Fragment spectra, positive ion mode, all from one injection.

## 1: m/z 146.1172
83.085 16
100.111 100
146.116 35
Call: Assigned ions: 100.111 C6H14N+, 83.085 C6H11+. The ion is C7H16NO2+. Confidence 1.00. Retention time: 0.6 min.

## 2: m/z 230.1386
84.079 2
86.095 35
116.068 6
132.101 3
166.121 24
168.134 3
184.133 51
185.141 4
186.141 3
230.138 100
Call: Assigned ions: 184.133 C10H18NO2+, 166.121 C10H16NO+, 132.101 C6H14NO2+, 86.095 C5H12N+. C11H20NO4+; most likely C11H19NO4 as [M+H]+. No structure assigned. Confidence 0.91. Retention time: 0.7 min.
Chance of each structure for C11H19NO4 [M+H]+: 1-(5-carboxypentyl)pyrrolidine-2-carboxylic acid, O=C(O)CCCCCN1CCCC1C(=O)O 48%; CC(C)CC(C(=O)O)N1CCCC1C(=O)O 4%; not listed 48%

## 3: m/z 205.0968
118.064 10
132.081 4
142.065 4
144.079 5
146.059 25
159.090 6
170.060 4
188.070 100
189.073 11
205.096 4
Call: Peaks explained: 146.059 C9H8NO+, 118.064 C8H8N+. [M+H]+, C11H12N2O2, NC(Cc1c[nH]c2ccccc12)C(=O)O, Tryptophan [level 2] The spectrum does not separate it from O=C(O)CNCc1c[nH]c2ccccc12. Retention time: 0.8 min.

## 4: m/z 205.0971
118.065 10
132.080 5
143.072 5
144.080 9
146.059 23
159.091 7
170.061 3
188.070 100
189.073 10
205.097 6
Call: Neutral losses: H3N (ammonia) to 188.070. Neutral formula C11H12N2O2 ([M+H]+); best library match Tryptophan, SMILES NC(Cc1c[nH]c2ccccc12)C(=O)O. Alternative with the same formula: O=C(O)CNCc1c[nH]c2ccccc12. Retention time: 0.8 min.

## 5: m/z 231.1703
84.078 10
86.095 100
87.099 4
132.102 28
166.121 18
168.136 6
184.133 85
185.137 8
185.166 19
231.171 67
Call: Fragment formulas: 184.133 C10H18NO2+, 166.121 C10H16NO+, 132.102 C6H14NO2+, 86.095 C5H12N+. C11H23N2O3+; most likely C11H22N2O3 as [M+H]+. No structure assigned. Confidence 0.93. Retention time: 0.9 min.

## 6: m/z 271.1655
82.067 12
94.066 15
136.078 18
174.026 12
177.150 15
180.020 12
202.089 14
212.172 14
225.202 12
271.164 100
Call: Unknown. Retention time: 1.4 min.

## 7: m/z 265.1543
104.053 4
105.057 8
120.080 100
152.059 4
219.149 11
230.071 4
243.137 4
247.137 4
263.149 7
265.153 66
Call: C14H21N2O3+; most likely C14H20N2O3 as [M+H]+. No structure assigned. Confidence 0.93. Retention time: 1.4 min.

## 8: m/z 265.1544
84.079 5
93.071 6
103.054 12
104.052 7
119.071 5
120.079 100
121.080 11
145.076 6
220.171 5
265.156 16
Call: Assigned ions: 120.079 C8H10N+, 103.054 C8H7+, 84.079 C5H10N+. C14H21N2O3+; most likely C14H20N2O3 as [M+H]+. No structure assigned. Confidence 0.95. Retention time: 1.5 min.
Chance of each structure for C14H20N2O3 [M+H]+: Phenylalanylvaline, CC(C)C(NC(=O)C(N)Cc1ccccc1)C(=O)O 15%; not listed 85%

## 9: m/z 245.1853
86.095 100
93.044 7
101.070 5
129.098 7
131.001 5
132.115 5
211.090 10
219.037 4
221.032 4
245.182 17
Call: Assigned ions: 101.070 C4H9N2O+, 93.044 C5H5N2+, 86.095 C5H12N+. C12H25N2O3+; most likely C12H24N2O3 as [M+H]+. No structure assigned. Likely class: Carboxylic acids and derivatives. Confidence 0.94. Retention time: 1.6 min.
Chance of each structure for C12H24N2O3 [M+H]+: Leucylleucine, CC(C)CC(N)C(=O)NC(CC(C)C)C(=O)O 10%; H-Leu-Ile-OH, CCC(C)C(NC(=O)C(N)CC(C)C)C(=O)O 6%; H-Ile-Leu-OH, CCC(C)C(N)C(=O)NC(CC(C)C)C(=O)O 3%; not listed 81%

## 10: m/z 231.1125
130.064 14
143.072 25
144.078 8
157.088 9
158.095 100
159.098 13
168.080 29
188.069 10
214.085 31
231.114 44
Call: The precursor loses H3N (ammonia) to 214.085. Characteristic ions: 130.064 indolylmethyl (quinolinium). C13H14N2O2, [M+H]+: Tetrahydroharman-3-carboxylic acid or an isomer (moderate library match). CC1NC(C(=O)O)Cc2c1[nH]c1ccccc21. Retention time: 1.8 min.

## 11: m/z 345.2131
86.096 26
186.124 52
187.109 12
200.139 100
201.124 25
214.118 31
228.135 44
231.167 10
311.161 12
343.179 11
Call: Fragments: 200.139 C9H18N3O2+, 86.096 C5H12N+. C15H29N4O5+; most likely C15H28N4O5 as [M+H]+. No structure assigned. Confidence 0.95. Retention time: 2.2 min.

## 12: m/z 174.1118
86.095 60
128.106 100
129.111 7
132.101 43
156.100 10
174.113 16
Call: Neutral losses: H2O (water) to 156.100, C2H2O (ketene) to 132.101, CH2O2 (formic acid (or H2O + CO)) to 128.106. Diagnostic: 86.095 leucine/isoleucine immonium. N-acetyl-l-leucine, C8H15NO3, [M+H]+, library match (level 2). SMILES CC(=O)NC(CC(C)C)C(=O)O No standard was run, so an isomer is possible. Retention time: 2.3 min.

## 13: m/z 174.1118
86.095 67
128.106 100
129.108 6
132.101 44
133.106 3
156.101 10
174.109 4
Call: Fragment formulas: 156.101 C8H14NO2+, 132.101 C6H14NO2+, 128.106 C7H14NO+, 86.095 C5H12N+. [M+H]+ of N-acetyl-l-leucine (C8H15NO3); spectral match. CC(=O)NC(CC(C)C)C(=O)O A positional isomer or stereoisomer could give the same spectrum. Retention time: 2.3 min.

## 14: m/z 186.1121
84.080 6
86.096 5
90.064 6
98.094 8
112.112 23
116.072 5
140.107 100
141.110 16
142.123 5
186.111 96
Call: Fragments: 140.107 C8H14NO+, 112.112 C7H14N+. C9H16NO3+; most likely C9H15NO3 as [M+H]+. No structure assigned. Confidence 0.94. Retention time: 2.3 min.

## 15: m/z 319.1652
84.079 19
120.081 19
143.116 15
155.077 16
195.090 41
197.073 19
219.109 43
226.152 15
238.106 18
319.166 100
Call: Unknown. Retention time: 2.3 min.

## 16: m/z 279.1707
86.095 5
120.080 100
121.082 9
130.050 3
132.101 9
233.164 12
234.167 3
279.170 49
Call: Losses: CH2O2 (formic acid (or H2O + CO)) to 233.164. Characteristic ions: 120.080 phenylalanine immonium, 86.095 leucine/isoleucine immonium. [M+H]+, C15H22N2O3, CC(C)CC(NC(=O)C(N)Cc1ccccc1)C(=O)O, H-Phe-Leu-OH [level 2] The spectrum does not separate it from Phenylalanylisoleucine (CCC(C)C(NC(=O)C(N)Cc1ccccc1)C(=O)O). Retention time: 2.4 min.

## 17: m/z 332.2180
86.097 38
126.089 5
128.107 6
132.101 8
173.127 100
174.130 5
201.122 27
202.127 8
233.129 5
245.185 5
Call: Peaks explained: 201.122 C9H17N2O3+, 173.127 C8H17N2O2+, 86.097 C5H12N+. C15H30N3O5+; most likely C15H29N3O5 as [M+H]+. No structure assigned. Confidence 0.96. Retention time: 2.5 min.
Chance of each structure for C15H29N3O5 [M+H]+: Ser-Leu-Leu, CC(C)CC(NC(=O)C(CC(C)C)NC(=O)C(N)CO)C(=O)O 23%; Ser-Leu-Ile, CCC(C)C(NC(=O)C(CC(C)C)NC(=O)C(N)CO)C(=O)O 9%; Ser-Ile-Leu, CCC(C)C(NC(=O)C(N)CO)C(=O)NC(CC(C)C)C(=O)O 7%; Ser-Ile-Ile, CCC(C)C(NC(=O)C(NC(=O)C(N)CO)C(C)CC)C(=O)O 5%; not listed 56%

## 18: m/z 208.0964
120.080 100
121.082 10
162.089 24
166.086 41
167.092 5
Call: Neutral losses: CH2O2 (formic acid (or H2O + CO)) to 162.089. Characteristic ions: 120.080 phenylalanine immonium. [M+H]+ of N-acetylphenylalanine (C11H13NO3); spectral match. CC(=O)NC(Cc1ccccc1)C(=O)O. Retention time: 2.5 min.

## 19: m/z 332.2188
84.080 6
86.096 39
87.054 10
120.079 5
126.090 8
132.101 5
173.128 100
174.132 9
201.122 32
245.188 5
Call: Fragment formulas: 173.128 C8H17N2O2+, 86.096 C5H12N+. C15H30N3O5+; most likely C15H29N3O5 as [M+H]+. No structure assigned. Confidence 0.95. Retention time: 2.5 min.
Chance of each structure for C15H29N3O5 [M+H]+: Ser-Leu-Leu, CC(C)CC(NC(=O)C(CC(C)C)NC(=O)C(N)CO)C(=O)O 23%; Ser-Leu-Ile, CCC(C)C(NC(=O)C(CC(C)C)NC(=O)C(N)CO)C(=O)O 9%; Ser-Ile-Leu, CCC(C)C(NC(=O)C(N)CO)C(=O)NC(CC(C)C)C(=O)O 7%; Ser-Ile-Ile, CCC(C)C(NC(=O)C(NC(=O)C(N)CO)C(C)CC)C(=O)O 5%; not listed 56%

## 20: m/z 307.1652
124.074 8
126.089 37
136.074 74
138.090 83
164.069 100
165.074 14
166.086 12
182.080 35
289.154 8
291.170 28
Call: Fragments: 182.080 C9H12NO3+, 164.069 C9H10NO2+, 138.090 C8H12NO+, 136.074 C8H10NO+. The ion is C16H23N2O4+. Confidence 0.98. Retention time: 2.6 min.

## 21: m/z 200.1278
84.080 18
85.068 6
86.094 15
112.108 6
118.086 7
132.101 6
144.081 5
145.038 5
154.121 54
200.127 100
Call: Fragments: 154.121 C9H16NO+, 132.101 C6H14NO2+, 118.086 C5H12NO2+, 84.080 C5H10N+. The ion is C10H18NO3+. Confidence 0.99. Retention time: 2.7 min.

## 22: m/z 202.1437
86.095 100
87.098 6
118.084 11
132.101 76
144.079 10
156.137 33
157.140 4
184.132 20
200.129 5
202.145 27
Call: Fragments: 132.101 C6H14NO2+, 86.095 C5H12N+. C10H20NO3+; most likely C10H19NO3 as [M+H]+. No structure assigned. Confidence 0.81. Retention time: 2.8 min.
Chance of each structure for C10H19NO3 [M+H]+: 3-methyl-2-(2-methylpropanoylamino)pentanoic acid, CCC(C)C(NC(=O)C(C)C)C(=O)O 6%; C4:0 N-Acyl Leucine, CCCC(=O)NC(CC(C)C)C(=O)O 4%; not listed 90%

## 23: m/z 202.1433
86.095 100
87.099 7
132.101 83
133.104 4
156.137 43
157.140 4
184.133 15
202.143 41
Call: Peaks explained: 132.101 C6H14NO2+, 86.095 C5H12N+. C10H20NO3+; most likely C10H19NO3 as [M+H]+. No structure assigned. Confidence 0.97. Retention time: 2.8 min.

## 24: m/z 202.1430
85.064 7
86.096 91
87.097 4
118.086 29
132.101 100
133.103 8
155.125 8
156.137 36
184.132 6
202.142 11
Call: Fragment formulas: 156.137 C9H18NO+, 132.101 C6H14NO2+, 86.096 C5H12N+. C10H20NO3+; most likely C10H19NO3 as [M+H]+. No structure assigned. Confidence 0.98. Retention time: 2.8 min.

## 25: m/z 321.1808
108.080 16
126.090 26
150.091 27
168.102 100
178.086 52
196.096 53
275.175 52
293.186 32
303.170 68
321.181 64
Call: Fragment formulas: 196.096 C10H14NO3+, 178.086 C10H12NO2+, 168.102 C9H14NO2+, 150.091 C9H12NO+, 126.090 C7H12NO+, 108.080 C7H10N+. C17H25N2O4+; most likely C17H24N2O4 as [M+H]+. No structure assigned. Confidence 0.91. Retention time: 2.8 min.

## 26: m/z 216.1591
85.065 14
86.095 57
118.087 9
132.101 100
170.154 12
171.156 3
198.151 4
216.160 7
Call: C11H22NO3+; most likely C11H21NO3 as [M+H]+. No structure assigned. Confidence 0.98. Retention time: 3.0 min.
Chance of each structure for C11H21NO3 [M+H]+: 4-methyl-2-(3-methylbutanoylamino)pentanoic acid, CC(C)CC(=O)NC(CC(C)C)C(=O)O (in silico) 5%; 4-methyl-2-(2-methylbutanoylamino)pentanoic acid, CCC(C)C(=O)NC(CC(C)C)C(=O)O 5%; not listed 90%

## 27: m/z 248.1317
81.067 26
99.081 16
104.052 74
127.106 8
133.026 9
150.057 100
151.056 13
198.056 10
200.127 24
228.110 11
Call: No confident match or formula. Retention time: 3.0 min.

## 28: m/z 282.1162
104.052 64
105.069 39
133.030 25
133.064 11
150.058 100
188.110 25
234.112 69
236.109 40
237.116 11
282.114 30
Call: C14H20NO3S+; most likely C14H19NO3S as [M+H]+. No structure assigned. Likely class: Carboxylic acids and derivatives. Confidence 0.93. Retention time: 3.0 min.

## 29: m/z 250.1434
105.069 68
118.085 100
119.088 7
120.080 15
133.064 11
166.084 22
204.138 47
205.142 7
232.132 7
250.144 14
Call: Fragments: 204.138 C13H18NO+, 118.085 C5H12NO2+, 105.069 C8H9+. The ion is C14H20NO3+. Confidence 1.00. Retention time: 3.0 min.

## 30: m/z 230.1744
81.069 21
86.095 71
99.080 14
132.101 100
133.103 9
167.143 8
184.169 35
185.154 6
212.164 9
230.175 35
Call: C12H24NO3+; most likely C12H23NO3 as [M+H]+. No structure assigned. Likely class: Carboxylic acids and derivatives. Confidence 0.98. Retention time: 3.2 min.

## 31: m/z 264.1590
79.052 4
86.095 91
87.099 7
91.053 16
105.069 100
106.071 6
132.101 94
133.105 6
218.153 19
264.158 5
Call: C15H22NO3+; most likely C15H21NO3 as [M+H]+. No structure assigned. Confidence 0.98. Retention time: 3.2 min.

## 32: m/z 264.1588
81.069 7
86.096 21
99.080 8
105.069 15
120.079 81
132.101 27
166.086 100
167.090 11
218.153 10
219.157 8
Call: Fragment formulas: 218.153 C14H20NO+, 166.086 C9H12NO2+, 132.101 C6H14NO2+, 120.079 C8H10N+, 105.069 C8H9+, 86.096 C5H12N+. C15H22NO3+; most likely C15H21NO3 as [M+H]+. No structure assigned. Confidence 0.97. Retention time: 3.2 min.
Chance of each structure for C15H21NO3 [M+H]+: Phe-C6:0, CCCCCC(=O)NC(Cc1ccccc1)C(=O)O 30%; 2-(4-methylpentanoylamino)-3-phenylpropanoic acid, CC(C)CCC(=O)NC(Cc1ccccc1)C(=O)O 4%; not listed 66%

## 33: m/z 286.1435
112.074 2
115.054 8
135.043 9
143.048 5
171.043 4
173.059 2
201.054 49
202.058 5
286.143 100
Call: Peaks explained: 201.054 C12H9O3+, 173.059 C11H9O2+, 171.043 C11H7O2+, 143.048 C10H7O+, 135.043 C8H7O2+, 115.054 C9H7+. C17H19NO3, seen as [M+H]+. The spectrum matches Piperine, O=C(C=CC=Cc1ccc2c(c1)OCO2)N1CCCCC1 (MSI level 2). Retention time: 3.8 min.

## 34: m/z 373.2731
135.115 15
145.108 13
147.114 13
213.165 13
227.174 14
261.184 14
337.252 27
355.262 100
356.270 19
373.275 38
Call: Peaks explained: 355.262 C24H35O2+, 261.184 C17H25O2+. The ion is C24H37O3+. Confidence 1.00. Retention time: 4.0 min.

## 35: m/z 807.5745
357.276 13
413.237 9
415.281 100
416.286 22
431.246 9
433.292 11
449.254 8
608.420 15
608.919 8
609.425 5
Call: Fragment formulas: 415.281 C26H39O4+, 357.276 C24H37O2+. The ion is C48H80NaO8+. Confidence 1.00. Retention time: 4.2 min.

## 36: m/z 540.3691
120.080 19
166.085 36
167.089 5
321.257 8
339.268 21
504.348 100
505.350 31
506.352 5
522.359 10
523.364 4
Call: Characteristic ions: 120.080 phenylalanine immonium. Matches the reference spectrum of Phenylalanine conjugated chenodeoxycholic acid. Formula C33H49NO5, ion [M+H]+, structure CC(CCC(=O)NC(Cc1ccccc1)C(=O)O)C1CCC2C3C(O)CC4CC(O)CCC4(C)C3CCC12C. Retention time: 4.5 min.

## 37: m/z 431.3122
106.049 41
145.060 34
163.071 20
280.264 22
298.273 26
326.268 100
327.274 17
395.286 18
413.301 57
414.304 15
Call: Fragments: 326.268 C19H36NO3+, 145.060 C5H9N2O3+, 106.049 C3H8NO3+. C22H43N2O6+; most likely C22H42N2O6 as [M+H]+. No structure assigned. Likely class: Carboxylic acids and derivatives. Confidence 0.99. Retention time: 4.8 min.
Chance of each structure for C22H42N2O6 [M+H]+: N-3-hydroxy-13-methyl-hexadecanoyl glycyl-serine, CC(C)CCCCCCCCCCCC(O)CC(=O)NCC(=O)NC(CO)C(=O)O 46%; CCCCCCCCCCCCCCC(O)CC(=O)NCC(=O)NC(CO)C(=O)O (in silico) 4%; not listed 50%

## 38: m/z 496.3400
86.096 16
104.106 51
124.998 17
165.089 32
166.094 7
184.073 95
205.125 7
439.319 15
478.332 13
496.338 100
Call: Assigned ions: 184.073 C5H15NO4P+, 165.089 C10H13O2+, 124.998 C2H6O4P+, 104.106 C5H14NO+. Level 3: LPC 16:0 | C24H50NO7P | [M+H]+. Retention time: 4.8 min.

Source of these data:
Species: Homo sapiens
Instrument: maXis
Sample metadata: extract: methanol-water (1:1); method: reverse phase C18, ESI positive, maXis II; material: feces; clinical group: healthy
Title: twin study
Tags: fecal, NAFLD, twins
Repository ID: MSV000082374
